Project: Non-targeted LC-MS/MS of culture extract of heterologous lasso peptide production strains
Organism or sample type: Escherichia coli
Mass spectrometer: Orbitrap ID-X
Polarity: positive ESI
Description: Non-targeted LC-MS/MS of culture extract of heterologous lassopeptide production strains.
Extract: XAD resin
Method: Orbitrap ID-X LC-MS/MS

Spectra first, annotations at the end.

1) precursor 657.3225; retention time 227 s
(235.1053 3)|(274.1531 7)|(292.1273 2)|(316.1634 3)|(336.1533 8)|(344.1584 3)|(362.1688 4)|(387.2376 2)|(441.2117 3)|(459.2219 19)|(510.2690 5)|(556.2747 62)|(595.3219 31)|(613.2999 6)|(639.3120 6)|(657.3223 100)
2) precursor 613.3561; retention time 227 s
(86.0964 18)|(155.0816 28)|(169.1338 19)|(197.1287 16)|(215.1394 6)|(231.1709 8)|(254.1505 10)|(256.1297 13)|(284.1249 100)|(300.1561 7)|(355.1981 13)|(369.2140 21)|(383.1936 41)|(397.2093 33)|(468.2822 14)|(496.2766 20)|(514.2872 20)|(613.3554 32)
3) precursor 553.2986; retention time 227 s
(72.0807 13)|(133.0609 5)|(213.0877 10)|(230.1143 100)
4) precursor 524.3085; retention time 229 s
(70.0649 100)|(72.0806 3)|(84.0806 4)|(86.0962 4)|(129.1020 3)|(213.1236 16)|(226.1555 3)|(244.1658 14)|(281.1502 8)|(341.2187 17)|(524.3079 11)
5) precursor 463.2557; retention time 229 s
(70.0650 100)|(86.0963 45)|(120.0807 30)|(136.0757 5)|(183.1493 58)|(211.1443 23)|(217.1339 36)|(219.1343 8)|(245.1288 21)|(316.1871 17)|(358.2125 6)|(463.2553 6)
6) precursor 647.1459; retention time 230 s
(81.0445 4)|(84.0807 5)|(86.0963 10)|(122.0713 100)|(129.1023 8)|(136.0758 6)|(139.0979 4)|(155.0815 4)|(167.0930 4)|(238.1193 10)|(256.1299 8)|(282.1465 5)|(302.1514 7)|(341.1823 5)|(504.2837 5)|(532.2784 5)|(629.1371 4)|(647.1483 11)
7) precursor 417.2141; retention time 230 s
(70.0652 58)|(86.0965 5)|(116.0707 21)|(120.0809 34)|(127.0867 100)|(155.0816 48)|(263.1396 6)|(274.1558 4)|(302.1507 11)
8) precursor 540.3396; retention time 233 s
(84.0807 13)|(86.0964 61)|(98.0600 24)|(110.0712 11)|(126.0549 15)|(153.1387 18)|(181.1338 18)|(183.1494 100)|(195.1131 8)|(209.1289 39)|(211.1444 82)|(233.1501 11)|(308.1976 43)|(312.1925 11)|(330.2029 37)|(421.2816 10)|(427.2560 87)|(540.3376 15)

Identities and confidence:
1 (657.3225): Ion C30H46N6NaO9+, likely [M+Na]+ of C30H46N6O9; structure open. Class: Polypeptides.
Fragment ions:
  235.1053 C10H16N2NaO3+
  274.1531 C13H21N3NaO2+
  316.1634 C15H23N3NaO3+
  336.1533 C14H23N3NaO5+
  344.1584 C16H23N3NaO4+
  595.3219 C29H44N6NaO6+ loss of CH2O3
  639.3120 C30H44N6NaO8+ loss of H2O
  657.3223 C30H46N6NaO9+ precursor
Candidates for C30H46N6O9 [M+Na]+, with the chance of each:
  0.13 CC(C)CC(NC(=O)C1CCCN1C(=O)C1CCC(=O)N1)C(=O)N1CCCC1C(=O)N1CCCC1C(=O)NC(C(=O)O)C(C)O (in silico)
  0.07 CCC(C)C(NC(=O)C1CCCN1C(=O)C1CCC(=O)N1)C(=O)N1CCCC1C(=O)N1CCCC1C(=O)NC(C(=O)O)C(C)O (in silico)
  0.80 none of these
2 (613.3561): Ion C28H49N6O9+, likely [M+H]+ of C28H48N6O9; structure open.
Fragment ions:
  86.0964 C5H12N+
  155.0816 C7H11N2O2+
  169.1338 C9H17N2O+
  197.1287 C10H17N2O2+
  215.1394 C10H19N2O3+
  231.1709 C11H23N2O3+
  254.1505 C12H20N3O3+
  256.1297 C11H18N3O4+
  284.1249 C12H18N3O5+
  300.1561 C13H22N3O5+
  369.2140 C17H29N4O5+
  383.1936 C17H27N4O6+
  397.2093 C18H29N4O6+
  468.2822 C22H38N5O6+
  496.2766 C23H38N5O7+
  514.2872 C23H40N5O8+ loss of C5H9NO
  613.3554 C28H49N6O9+ precursor
3 (553.2986): The ion is C25H41N6O8+.
Fragment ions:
  72.0807 C4H10N+
  133.0609 C4H9N2O3+
  230.1143 C9H16N3O4+
4 (524.3085): Ion C25H42N5O7+, likely [M+H]+ of C25H41N5O7; structure open. Class: Polypeptides. (p = 0.97).
Fragment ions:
  70.0649 C4H8N+
  213.1236 C10H17N2O3+
  244.1658 C11H22N3O3+
  281.1502 C14H21N2O4+
  341.2187 C16H29N4O4+
  524.3079 C25H42N5O7+ precursor
5 (463.2557): Ion C23H35N4O6+, likely [M+H]+ of C23H34N4O6; structure open. Class: Polypeptides. (p = 1.00).
Fragment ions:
  70.0650 C4H8N+
  86.0963 C5H12N+
  120.0807 C8H10N+
  136.0757 C8H10NO+
  183.1493 C10H19N2O+
  211.1443 C11H19N2O2+
  217.1339 C13H17N2O+
  219.1343 C9H19N2O4+
  245.1288 C14H17N2O2+
  316.1871 C14H26N3O5+
  358.2125 C20H28N3O3+
  463.2553 C23H35N4O6+ precursor
Candidates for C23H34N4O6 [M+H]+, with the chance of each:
  0.45 CCC(C)C(NC(=O)C1CCCN1C(=O)C(N)Cc1ccccc1)C(=O)NC(CO)C(=O)O
  0.55 none of these
6 (647.1459): Formula only (level 4): C29H20F2N8O8, [M+H]+.
Fragment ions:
  81.0445 C4H5N2+
  84.0807 C5H10N+
  122.0713 C6H8N3+
  136.0758 C8H10NO+
  139.0979 C6H11N4+
  155.0815 C7H11N2O2+
  629.1371 C29H19F2N8O7+ loss of H2O
  647.1483 C29H21F2N8O8+ precursor
7 (417.2141): Ion C21H29N4O5+, likely [M+H]+ of C21H28N4O5; structure open. Class: Polypeptides.
Fragment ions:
  70.0652 C4H8N+
  86.0965 C5H12N+
  116.0707 C5H10NO2+
  120.0809 C8H10N+
  127.0867 C6H11N2O+
  155.0816 C7H11N2O2+
  263.1396 C14H19N2O3+
  302.1507 C16H20N3O3+
Candidates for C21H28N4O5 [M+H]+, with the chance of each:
  0.21 NCC(=O)N1CCCC1C(=O)NC(Cc1ccccc1)C(=O)N1CCCC1C(=O)O (in silico)
  0.79 none of these
8 (540.3396): Ion C26H46N5O7+, likely [M+H]+ of C26H45N5O7; structure open. Class: Polypeptides.
Fragment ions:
  84.0807 C5H10N+
  86.0964 C5H12N+
  98.0600 C5H8NO+
  110.0712 C5H8N3+
  126.0549 C6H8NO2+
  153.1387 C9H17N2+
  181.1338 C10H17N2O+
  183.1494 C10H19N2O+
  195.1131 C10H15N2O2+
  209.1289 C11H17N2O2+
  211.1444 C11H19N2O2+
  233.1501 C10H21N2O4+
  308.1976 C16H26N3O3+
  312.1925 C15H26N3O4+
  330.2029 C15H28N3O5+
  421.2816 C22H37N4O4+
  427.2560 C20H35N4O6+
  540.3376 C26H46N5O7+ precursor
Candidates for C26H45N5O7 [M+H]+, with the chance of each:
  0.46 CCC(C)C(N)C(=O)N1CCCC1C(=O)N1CCCC1C(=O)NC(CC(C)C)C(=O)NC(C(=O)O)C(C)O
  0.04 CCC(C)C(N)C(=O)N1CCCC1C(=O)N1CCCC1C(=O)NC(C(=O)NC(C(=O)O)C(C)O)C(C)CC (in silico)
  0.03 CC(C)CC(N)C(=O)N1CCCC1C(=O)N1CCCC1C(=O)NC(CC(C)C)C(=O)NC(C(=O)O)C(C)O (in silico)
  0.47 none of these
